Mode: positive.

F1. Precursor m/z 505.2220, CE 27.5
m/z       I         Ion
505.222   36        precursor
366.103   2
365.102   100       C21H17O6+
350.078   2
349.070   2
348.095   2
347.091   44        C21H15O5+
323.091   2
323.055   2
319.096   10        C20H15O4+
311.055   11        C17H11O6+
291.102   2
276.078   2
273.092   1
245.097   4
217.101   3
213.054   2
202.077   2
189.054   2
177.054   2
153.127   4         C10H17O+
129.069   1
109.101   2
93.070    2
81.070    3
81.033    2
67.054    2
55.055    1
Interpretation: Composition C30H33O7+; not identified further. Estimated probability 0.96.

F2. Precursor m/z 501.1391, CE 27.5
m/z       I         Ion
381.097   4
363.086   1
340.090   1
339.086   100       C19H15O6+
324.063   3
321.075   7         C19H13O5+
307.059   1
295.060   10        C17H11O5+
267.065   2
239.070   1
221.044   2
207.065   5         C11H11O4+
175.039   2
147.044   2
145.050   2
127.039   5         C6H7O3+
123.044   2
119.049   2
109.029   2
99.045    1
97.029    6         C5H5O2+
91.055    2
85.029    19        C4H5O2+
81.070    2
81.034    3
69.034    9         C4H5O+
61.029    2
57.034    2
Interpretation: Composition C25H25O11+; not identified further. Estimated probability 0.98.

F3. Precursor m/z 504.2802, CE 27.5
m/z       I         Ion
504.280   100       precursor
486.270   18        C24H40NO9+ (loss of H2O)
462.233   4         C21H36NO10+ (loss of C3H6)
444.223   9         C21H34NO9+ (loss of C3H8O)
432.222   4         C20H34NO9+ (loss of C4H8O)
428.228   7         C21H34NO8+ (loss of C3H8O2)
410.217   2         C21H32NO7+ (loss of C3H10O3)
368.171   2
356.170   10        C17H26NO7+
266.176   2         C15H24NO3+
224.128   3         C12H18NO3+
194.117   3         C11H16NO2+
147.044   3         C9H7O2+
125.060   20        C7H9O2+
124.112   25        C8H14N+
98.097    15        C6H12N+
97.065    38        C6H9O+
97.029    2         C5H5O2+
96.081    2         C6H10N+
85.029    2         C4H5O2+
84.081    1
81.071    5         C6H9+
81.034    2         C5H5O+
79.055    4         C6H7+
72.081    3         C4H10N+
70.066    14        C4H8N+
69.034    2         C4H5O+
55.019    4         C3H3O+
Interpretation: Tentative composition C24H42NO10+. Estimated probability 0.63.

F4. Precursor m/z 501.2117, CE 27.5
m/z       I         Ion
501.212   95        precursor
339.159   56        C21H23O4+
229.123   6         C15H17O2+
217.122   28        C14H17O2+
203.107   76        C13H15O2+
189.091   5         C12H13O2+
188.083   15        C12H12O2+•
175.112   13        C12H15O+
175.075   7         C11H11O2+
173.096   4         C12H13O+
171.080   12        C12H11O+
161.060   5         C10H9O2+
149.060   100       C9H9O2+
143.085   15        C11H11+
128.062   6
127.039   5         C6H7O3+
123.044   95        C7H7O2+
121.065   19        C8H9O+
105.070   5         C8H9+
103.055   5         C8H7+
97.029    7         C5H5O2+
95.050    7         C6H7O+
93.070    6         C7H9+
91.055    5         C7H7+
85.029    19        C4H5O2+
81.071    17        C6H9+
69.034    11        C4H5O+
68.998    12        C3HO2+
Interpretation: Composition C27H33O9+; not identified further. Estimated probability 0.99.

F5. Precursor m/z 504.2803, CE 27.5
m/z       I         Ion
504.280   100       precursor
486.270   9         C24H40NO9+ (loss of H2O)
444.223   8         C21H34NO9+ (loss of C3H8O)
428.228   9         C21H34NO8+ (loss of C3H8O2)
410.217   4         C21H32NO7+ (loss of C3H10O3)
376.069   6
368.170   3
266.175   4         C15H24NO3+
224.128   5         C12H18NO3+
175.148   3         C13H19+
147.044   7         C9H7O2+
127.039   3         C6H7O3+
125.060   15        C7H9O2+
124.112   40        C8H14N+
98.097    21        C6H12N+
97.065    31        C6H9O+
97.029    3         C5H5O2+
96.081    3         C6H10N+
85.029    5         C4H5O2+
84.081    4         C5H10N+
81.071    8         C6H9+
79.055    6         C6H7+
72.081    10        C4H10N+
70.066    5         C4H8N+
69.034    4         C4H5O+
58.066    3         C3H8N+
55.055    3         C4H7+
55.019    4         C3H3O+
Interpretation: Tentative composition C24H42NO10+. Estimated probability 0.63.

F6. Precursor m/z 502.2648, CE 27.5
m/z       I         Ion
502.265   100       precursor
484.254   11        C24H38NO9+ (loss of H2O)
285.096   8         C13H17O7+
195.029   3         C9H7O5+
147.044   7         C9H7O2+
141.055   9         C7H9O3+
137.060   3         C8H9O2+
127.039   7         C6H7O3+
124.112   17        C8H14N+
119.050   3         C8H7O+
113.060   7         C6H9O2+
109.065   3         C7H9O+
109.029   4         C6H5O2+
98.097    19        C6H12N+
97.065    3         C6H9O+
97.029    8         C5H5O2+
95.050    22        C6H7O+
91.055    3         C7H7+
85.029    13        C4H5O2+
84.081    4         C5H10N+
81.071    5         C6H9+
81.034    6         C5H5O+
79.055    3         C6H7+
72.082    7         C4H10N+
71.050    3         C4H7O+
70.066    6         C4H8N+
69.034    8         C4H5O+
67.055    6         C5H7+
Interpretation: The ion is best explained as C24H40NO10+.

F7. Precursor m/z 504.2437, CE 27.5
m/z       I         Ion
504.244   100       precursor
486.232   11        C23H36NO10+ (loss of H2O)
456.223   65        C22H34NO9+ (loss of CH4O2)
308.171   3
290.160   40        C13H24NO6+
272.149   6         C13H22NO5+
188.128   3
179.070   4         C10H11O3+
147.044   19        C9H7O2+
146.117   28        C7H16NO2+
137.060   20        C8H9O2+
128.107   45        C7H14NO+
127.039   5         C6H7O3+
119.049   9         C8H7O+
111.044   3
101.060   36        C5H9O2+
100.113   4         C6H14N+
97.029    4         C5H5O2+
91.054    4         C7H7+
85.029    15        C4H5O2+
84.081    84        C5H10N+
83.050    8         C5H7O+
81.034    4         C5H5O+
73.029    3         C3H5O2+
72.081    3
69.034    6         C4H5O+
58.066    6         C3H8N+
55.055    13        C4H7+
Interpretation: Tentative composition C23H38NO11+. Estimated probability 0.59.

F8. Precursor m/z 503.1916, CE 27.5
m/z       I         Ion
323.127   13        C20H19O4+
311.127   29        C19H19O4+
291.101   8         C19H15O3+
279.101   13        C18H15O3+
263.107   4         C18H15O2+
259.075   3         C18H11O2+
255.065   23
251.107   15        C17H15O2+
248.083   3
247.075   5         C17H11O2+
231.080   5         C17H11O+
219.080   10        C16H11O+
203.086   5         C16H11+
199.075   10        C13H11O2+
191.085   7         C15H11+
187.075   10        C12H11O2+
175.075   25        C11H11O2+
161.060   13        C10H9O2+
159.081   3         C11H11O+
147.080   3         C10H11O+
137.060   100       C8H9O2+
133.065   5         C9H9O+
122.036   7
115.054   3
105.070   6         C8H9+
91.055    4
85.029    6         C4H5O2+
72.082    5
Interpretation: [M+H-H2O]+ of Dehydrodiconiferyl alcohol 4-O-beta-D-glucopyranoside (C26H32O11); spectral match. COc1cc(C2Oc3c(OC)cc(C=CCO)cc3C2CO)ccc1OC1OC(CO)C(O)C(O)C1O A positional isomer or stereoisomer could give the same spectrum. Belongs to Phenylpropanoids and polyketides > 2-arylbenzofuran flavonoids.

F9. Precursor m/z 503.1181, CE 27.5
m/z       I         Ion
503.117   1         precursor
256.069   1
255.065   100       C15H11O4+
237.054   1         C15H9O3+
227.070   3         C14H11O3+
199.075   7         C13H11O2+
181.065   1         C13H9O+
137.023   4         C7H5O3+
Interpretation: Neutral formula C24H22O12 ([M+H]+); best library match Malonyldaidzin, SMILES O=C(O)CC(=O)OCC1OC(Oc2ccc3c(=O)c(-c4ccc(O)cc4)coc3c2)C(O)C(O)C1O. Isomers are not excluded. (Isoflavonoids).

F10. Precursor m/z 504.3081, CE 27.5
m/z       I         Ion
504.305   3         precursor
486.295   1
184.073   100       C5H15NO4P+
125.000   21        C2H6O4P+
104.107   3
98.984    3
86.097    30        C5H12N+
71.074    3
60.082    6         C3H10N+
Interpretation: Level 3: LPC 17:3 | C25H46NO7P | [M+H]+.

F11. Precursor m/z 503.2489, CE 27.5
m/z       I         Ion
209.154   24        C13H21O2+
191.143   53        C13H19O+
173.132   5         C13H17+
149.133   14        C11H17+
137.096   57        C9H13O+
135.080   12        C9H11O+
133.101   100       C10H13+
131.085   4
127.039   4
123.044   4
121.101   12        C9H13+
119.086   4
109.101   8         C8H13+
109.065   8         C7H9O+
107.086   17        C8H11+
105.070   6         C8H9+
97.029    3
95.086    5         C7H11+
95.050    3
93.070    5         C7H9+
91.054    5         C7H7+
85.029    5         C4H5O2+
81.071    9         C6H9+
79.055    4
72.081    6
69.034    5         C4H5O+
67.055    4
55.055    3
Interpretation: Composition C24H39O11+; not identified further. Class: Fatty Acyls. Estimated probability 1.00.

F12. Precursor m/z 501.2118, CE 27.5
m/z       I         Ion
501.213   99        precursor
339.159   63        C21H23O4+
229.123   7         C15H17O2+
217.122   30        C14H17O2+
203.107   80        C13H15O2+
189.091   5         C12H13O2+
188.083   14        C12H12O2+•
175.112   14        C12H15O+
175.076   8         C11H11O2+
171.080   13        C12H11O+
161.059   5         C10H9O2+
149.060   99        C9H9O2+
143.086   13        C11H11+
128.062   5
127.039   5         C6H7O3+
123.044   100       C7H7O2+
121.065   21        C8H9O+
105.070   4         C8H9+
103.055   5         C8H7+
97.029    8         C5H5O2+
95.050    6         C6H7O+
93.070    6         C7H9+
91.055    5         C7H7+
85.029    18        C4H5O2+
81.071    16        C6H9+
81.034    4         C5H5O+
69.034    11        C4H5O+
68.998    11        C3HO2+
Interpretation: Composition C27H33O9+; not identified further. Estimated probability 0.99.

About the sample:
Species named by the depositors: Ormosia hosiei
MS platform: Q Exactive
Title: Reference metabolome of Ormosia hosiei, several tissues, redundant spectra removed
